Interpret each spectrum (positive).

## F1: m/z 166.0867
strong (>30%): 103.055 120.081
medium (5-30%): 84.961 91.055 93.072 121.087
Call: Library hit: Phenylalanine; C9H11NO2; [M+H]+; NC(Cc1ccccc1)C(=O)O. Compound class: Organic acids and derivatives / Carboxylic acids and derivatives. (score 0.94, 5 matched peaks). Elutes at 31 s.
Assigned peaks: 91.055 C7H7+ benzyl/tropylium; 103.055 C8H7+; 120.081 C8H10N+ phenylalanine immonium

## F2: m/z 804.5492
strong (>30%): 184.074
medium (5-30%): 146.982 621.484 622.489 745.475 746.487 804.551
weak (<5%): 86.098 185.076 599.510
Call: Composition C44H80NNaO8P+; not identified further. Class: Glycerophospholipids. Elutes at 567 s.
Assigned peaks: 86.098 C5H12N+; 146.982 C2H5NaO4P+; 745.475 C41H71NaO8P+; 804.551 C44H80NNaO8P+ precursor

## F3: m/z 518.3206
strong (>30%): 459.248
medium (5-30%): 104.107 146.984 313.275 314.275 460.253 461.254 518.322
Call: [M+Na]+ of LPC 16:0, C24H50NO7P. Elutes at 389 s.
Assigned peaks: 104.107 C5H14NO+; 313.275 C19H37O3+; 459.248 C21H41NaO7P+; 518.322 C24H50NNaO7P+ precursor

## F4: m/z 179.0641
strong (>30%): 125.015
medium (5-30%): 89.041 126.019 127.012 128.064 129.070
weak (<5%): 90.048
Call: Composition C11H12Cl+; not identified further. Class: Benzene and substituted derivatives. Elutes at 164 s.
Possible structures for C11H13ClO [M+H-H2O]+ (probability): 1-(2-chlorophenyl)cyclopentan-1-ol, OC1(c2ccccc2Cl)CCCC1: 5%; (2-chlorophenyl)-cyclobutylmethanol, OC(c1ccccc1Cl)C1CCC1: 4%; 1-[(2-chlorophenyl)methyl]cyclobutan-1-ol, OC1(Cc2ccccc2Cl)CCC1: 4%; (4-chlorophenyl)-cyclobutylmethanol, OC(c1ccc(Cl)cc1)C1CCC1: 3%; not listed: 84%
Assigned peaks: 125.015 C7H6Cl+; 129.070 C10H9+

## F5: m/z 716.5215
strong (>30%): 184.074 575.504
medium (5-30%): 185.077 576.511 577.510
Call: Composition C39H75NO8P+; not identified further. Class: Glycerophospholipids. Elutes at 526 s.
Assigned peaks: 184.074 C5H15NO4P+; 575.504 C37H67O4+; 576.511 C33H71NO4P+

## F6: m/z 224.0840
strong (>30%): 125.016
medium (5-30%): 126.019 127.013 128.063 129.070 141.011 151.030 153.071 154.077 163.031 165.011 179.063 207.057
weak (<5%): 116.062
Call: Composition C12H15ClNO+; not identified further. Class: Benzene and substituted derivatives. Elutes at 163 s.
Assigned peaks: 125.016 C7H6Cl+; 129.070 C10H9+; 141.011 C7H6ClO+; 151.030 C9H8Cl+; 163.031 C10H8Cl+; 165.011 C9H6ClO+; 179.063 C11H12Cl+; 207.057 C12H12ClO+

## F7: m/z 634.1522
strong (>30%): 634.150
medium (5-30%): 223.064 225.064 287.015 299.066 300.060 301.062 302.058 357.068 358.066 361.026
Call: Unknown. Elutes at 544 s.

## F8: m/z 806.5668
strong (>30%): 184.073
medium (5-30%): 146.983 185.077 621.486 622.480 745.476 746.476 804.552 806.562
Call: Likely formula C46H80NO8P ([M+H]+, ion C46H81NO8P+). Class: Glycerophospholipids. Elutes at 565 s.
Assigned peaks: 184.073 C5H15NO4P+; 622.480 C33H69NO7P+

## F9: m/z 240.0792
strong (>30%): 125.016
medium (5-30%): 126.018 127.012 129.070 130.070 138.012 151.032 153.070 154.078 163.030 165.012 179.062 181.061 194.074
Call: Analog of Norketamine (NC1(c2ccccc2Cl)CCCCC1=O); mass difference +15.9949, +O. Formula C12H14ClNO2, [M+H]+. Suggests an extra oxygen (hydroxylated or oxidized form). The scaffold is a hypothesis. Elutes at 224 s.
Assigned peaks: 125.016 C7H6Cl+; 129.070 C10H9+; 138.012 C7H5ClN+; 151.032 C9H8Cl+; 153.070 C12H9+; 165.012 C9H6ClO+; 179.062 C11H12Cl+

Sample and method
Organism: Mus musculus
Acquired on: maXis
Study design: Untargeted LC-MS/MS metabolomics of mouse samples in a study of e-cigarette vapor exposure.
Extract: methanol
Method: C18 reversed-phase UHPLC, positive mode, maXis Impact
Title: SEED - - E-cig
Accession: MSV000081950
